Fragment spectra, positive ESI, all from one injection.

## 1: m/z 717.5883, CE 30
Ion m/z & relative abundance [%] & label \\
57.0705 & 3.8 &  \\
67.0548 & 4.4 & C5H7+ \\
69.0704 & 2.8 &  \\
71.0861 & 5.0 & C5H11+ \\
81.0703 & 8.6 & C6H9+ \\
83.0860 & 5.2 & C6H11+ \\
85.1016 & 3.8 &  \\
86.0968 & 3.7 &  \\
95.0859 & 8.1 & C7H11+ \\
97.1014 & 2.2 &  \\
109.1013 & 5.7 & C8H13+ \\
123.1169 & 3.7 &  \\
135.1167 & 2.5 &  \\
137.1323 & 2.4 &  \\
184.0731 & 100.0 & C5H15NO4P+ \\
302.7983 & 2.2 &  \\
576.5057 & 19.1 &  \\
Annotation: Likely formula C40H81N2O6P ([M+H]+, ion C40H82N2O6P+). Class: Sphingolipids. Eluted at 697 s.

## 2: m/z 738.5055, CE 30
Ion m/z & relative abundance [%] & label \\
74.0969 & 54.2 & C4H12N+ \\
87.9622 & 7.6 &  \\
107.8514 & 8.4 &  \\
112.0876 & 7.2 &  \\
117.0575 & 9.1 &  \\
120.9661 & 39.4 &  \\
140.9695 & 7.5 &  \\
151.0709 & 7.7 &  \\
164.0080 & 57.2 & C2H8NNaO4P+ \\
184.0732 & 100.0 &  \\
214.7975 & 8.3 &  \\
302.7924 & 32.6 &  \\
306.3287 & 9.2 &  \\
350.8819 & 8.1 &  \\
356.6520 & 9.1 &  \\
560.4399 & 8.3 &  \\
561.7047 & 8.5 &  \\
575.5012 & 32.6 & C35H68NaO4+ \\
597.4814 & 30.8 &  \\
611.2090 & 9.0 &  \\
701.3928 & 12.8 &  \\
Annotation: The ion is C39H74NNaO8P+. Class: Glycerophospholipids. Another ion of the same compound would help confirm this. Eluted at 696 s.

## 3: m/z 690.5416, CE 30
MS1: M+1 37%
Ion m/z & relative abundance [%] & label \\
184.0731 & 100.0 & C5H15NO4P+ \\
200.9249 & 3.0 &  \\
219.7640 & 3.4 &  \\
236.8792 & 3.4 &  \\
302.7808 & 15.4 &  \\
302.8027 & 13.4 &  \\
345.9527 & 3.2 &  \\
425.1567 & 3.3 &  \\
498.5801 & 3.4 &  \\
519.6926 & 3.2 &  \\
549.4877 & 4.8 & C35H65O4+ \\
Annotation: Level 3: PC O-30:1 | C38H76NO7P | [M+H]+. Eluted at 705 s.

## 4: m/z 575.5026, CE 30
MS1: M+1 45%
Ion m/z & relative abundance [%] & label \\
55.0549 & 13.4 & C4H7+ \\
57.0705 & 58.3 & C4H9+ \\
67.0548 & 63.4 & C5H7+ \\
69.0704 & 40.2 & C5H9+ \\
71.0861 & 47.3 & C5H11+ \\
79.0547 & 11.3 & C6H7+ \\
81.0703 & 98.0 & C6H9+ \\
83.0860 & 52.5 & C6H11+ \\
85.1016 & 36.9 & C6H13+ \\
93.0702 & 18.5 & C7H9+ \\
95.0859 & 100.0 & C7H11+ \\
97.1015 & 28.6 & C7H13+ \\
107.0857 & 13.7 & C8H11+ \\
109.1013 & 53.7 & C8H13+ \\
111.1170 & 9.1 & C8H15+ \\
121.1012 & 27.2 & C9H13+ \\
123.1168 & 33.6 & C9H15+ \\
133.1012 & 11.3 & C10H13+ \\
135.1167 & 23.9 & C10H15+ \\
137.1323 & 17.1 & C10H17+ \\
149.1324 & 10.8 & C11H17+ \\
575.5025 & 18.7 & C37H67O4+ precursor \\
Annotation: The ion is C37H67O4+. Class: Glycerolipids. Possibly an in-source product of scan 2. Eluted at 693 s.

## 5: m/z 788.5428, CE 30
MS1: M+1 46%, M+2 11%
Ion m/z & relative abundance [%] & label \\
57.0705 & 11.2 & C4H9+ \\
67.0549 & 20.4 & C5H7+ \\
69.0705 & 37.4 & C5H9+ \\
81.0704 & 33.0 & C6H9+ \\
83.0860 & 34.4 & C6H11+ \\
95.0859 & 50.8 & C7H11+ \\
97.1015 & 30.5 & C7H13+ \\
109.1014 & 22.6 & C8H13+ \\
111.1170 & 15.4 & C8H15+ \\
121.1013 & 36.5 & C9H13+ \\
123.1167 & 9.8 & C9H15+ \\
135.1167 & 34.2 & C10H15+ \\
149.1323 & 16.2 & C11H17+ \\
184.0731 & 43.9 &  \\
185.0766 & 16.2 &  \\
186.0777 & 21.5 &  \\
247.2416 & 14.5 & C18H31+ \\
265.2520 & 39.3 &  \\
302.7910 & 12.2 &  \\
339.2889 & 25.3 &  \\
352.2835 & 17.6 &  \\
603.5334 & 100.0 &  \\
Annotation: [M+H]+ of PS 36:2, C42H78NO10P (rule-based lipid annotation). Sum composition; the individual chains are not resolved. Eluted at 694 s.

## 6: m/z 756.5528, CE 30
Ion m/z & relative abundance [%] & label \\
74.0694 & 3.5 &  \\
75.8916 & 3.2 &  \\
112.1228 & 3.5 &  \\
121.8809 & 3.4 &  \\
146.9815 & 4.8 &  \\
152.0342 & 3.4 &  \\
156.0854 & 3.3 &  \\
158.9722 & 3.5 &  \\
184.0731 & 100.0 & C5H15NO4P+ \\
185.0763 & 12.3 &  \\
186.0774 & 6.1 &  \\
224.7547 & 3.2 &  \\
259.0742 & 3.4 &  \\
292.0342 & 3.4 &  \\
302.7817 & 7.9 &  \\
302.8031 & 8.1 &  \\
402.3282 & 3.6 &  \\
418.7807 & 3.6 &  \\
427.8747 & 3.4 &  \\
489.1935 & 4.1 &  \\
701.6833 & 5.9 &  \\
Annotation: Lipid PC 34:3 (C42H78NO8P, [M+H]+); chains and positions are not fixed. Eluted at 699 s.

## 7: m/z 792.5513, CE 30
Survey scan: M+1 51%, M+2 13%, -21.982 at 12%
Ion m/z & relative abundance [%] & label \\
55.0549 & 20.9 & C4H7+ \\
67.0548 & 47.8 & C5H7+ \\
69.0705 & 48.7 & C5H9+ \\
79.0547 & 29.7 & C6H7+ \\
81.0704 & 54.6 & C6H9+ \\
83.0860 & 41.4 & C6H11+ \\
91.0546 & 40.5 & C7H7+ \\
93.0703 & 38.0 & C7H9+ \\
95.0858 & 68.5 & C7H11+ \\
97.1015 & 26.3 & C7H13+ \\
105.0701 & 21.9 & C8H9+ \\
107.0858 & 27.0 & C8H11+ \\
109.1013 & 39.6 & C8H13+ \\
117.0699 & 26.6 & C9H9+ \\
119.0857 & 27.3 & C9H11+ \\
121.1013 & 46.4 & C9H13+ \\
131.0855 & 42.3 & C10H11+ \\
135.1168 & 46.6 & C10H15+ \\
145.1009 & 21.9 & C11H13+ \\
265.2523 & 31.2 & C18H33O+ \\
603.5355 & 22.0 & C39H71O4+ \\
651.5344 & 100.0 &  \\
Annotation: The ion is C43H80NNaO8P+. Class: Glycerophospholipids. Another ion of the same compound would help confirm this. Eluted at 694 s.

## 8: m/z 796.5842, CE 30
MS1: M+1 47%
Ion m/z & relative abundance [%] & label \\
86.0968 & 6.0 & C5H12N+ \\
184.0731 & 100.0 & C5H15NO4P+ \\
Annotation: The ion is C45H83NO8P+. Class: Glycerophospholipids. Eluted at 706 s.

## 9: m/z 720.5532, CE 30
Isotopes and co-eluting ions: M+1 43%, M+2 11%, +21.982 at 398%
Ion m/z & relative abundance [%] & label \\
86.0969 & 3.8 &  \\
184.0731 & 100.0 & C5H15NO4P+ \\
Annotation: The ion is C39H79NO8P+. Class: Glycerophospholipids. Eluted at 700 s.

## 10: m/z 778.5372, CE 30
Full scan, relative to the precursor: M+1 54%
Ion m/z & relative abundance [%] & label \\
57.0706 & 57.1 & C4H9+ \\
67.0548 & 34.6 & C5H7+ \\
71.0861 & 62.0 & C5H11+ \\
79.0547 & 43.9 & C6H7+ \\
81.0704 & 89.6 & C6H9+ \\
85.1016 & 41.7 & C6H13+ \\
91.0546 & 41.0 & C7H7+ \\
93.0703 & 30.4 & C7H9+ \\
95.0859 & 84.6 & C7H11+ \\
97.1015 & 27.6 & C7H13+ \\
105.0701 & 28.9 & C8H9+ \\
109.1013 & 45.1 & C8H13+ \\
117.0698 & 23.3 & C9H9+ \\
119.0856 & 28.9 & C9H11+ \\
131.0854 & 39.0 & C10H11+ \\
133.1013 & 22.3 & C10H13+ \\
145.1011 & 28.3 & C11H13+ \\
184.0731 & 43.8 & C5H15NO4P+ \\
302.7818 & 30.7 &  \\
302.8018 & 28.9 &  \\
327.2886 & 37.5 &  \\
637.5195 & 100.0 & C42H69O4+ \\
Annotation: The ion is C44H77NO8P+. Class: Glycerophospholipids. Eluted at 704 s.

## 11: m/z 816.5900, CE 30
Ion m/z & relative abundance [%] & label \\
72.0114 & 2.8 &  \\
81.0704 & 4.0 & C6H9+ \\
86.0968 & 6.8 & C5H12N+ \\
95.0855 & 2.8 &  \\
125.0002 & 4.1 & C2H6O4P+ \\
184.0731 & 100.0 & C5H15NO4P+ \\
230.2233 & 3.7 &  \\
250.7805 & 3.3 &  \\
272.7422 & 2.8 &  \\
302.7921 & 14.9 &  \\
409.1866 & 3.2 &  \\
437.9563 & 3.2 &  \\
634.2487 & 3.7 &  \\
676.9808 & 3.6 &  \\
702.9456 & 3.6 &  \\
703.0042 & 5.4 &  \\
721.5399 & 3.4 &  \\
763.1033 & 2.9 &  \\
774.0583 & 3.5 &  \\
Annotation: [M+H]+ of PC O-40:8, C48H82NO7P (rule-based lipid annotation). Sum composition; the individual chains are not resolved. Eluted at 695 s.

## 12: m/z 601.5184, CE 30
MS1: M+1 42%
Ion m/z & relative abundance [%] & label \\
55.0549 & 17.7 & C4H7+ \\
57.0705 & 16.7 & C4H9+ \\
67.0548 & 68.4 & C5H7+ \\
69.0704 & 47.8 & C5H9+ \\
79.0547 & 16.9 & C6H7+ \\
81.0703 & 99.5 & C6H9+ \\
83.0860 & 48.9 & C6H11+ \\
91.0546 & 8.8 & C7H7+ \\
93.0702 & 29.5 & C7H9+ \\
95.0859 & 100.0 & C7H11+ \\
97.1014 & 34.7 & C7H13+ \\
107.0857 & 21.2 & C8H11+ \\
109.1013 & 47.5 & C8H13+ \\
111.1169 & 16.2 & C8H15+ \\
121.1012 & 36.9 & C9H13+ \\
123.1168 & 27.0 & C9H15+ \\
133.1011 & 14.3 & C10H13+ \\
135.1166 & 37.1 & C10H15+ \\
137.1323 & 10.6 & C10H17+ \\
149.1323 & 18.0 & C11H17+ \\
161.1324 & 9.6 & C12H17+ \\
601.5173 & 14.4 & C39H69O4+ precursor \\
Annotation: The ion is C39H69O4+. Class: Glycerolipids. Eluted at 704 s.

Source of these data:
MS platform: Thermo Q Exactive HF-X Orbitrap
Run type: pooled QC
Method: data-dependent MS2, positive mode
Sample metadata: chromatography: Reversed phase; Thermo Accucore C30 (150 x 2.1mm,2.6um); material: Hep3B Cells
Data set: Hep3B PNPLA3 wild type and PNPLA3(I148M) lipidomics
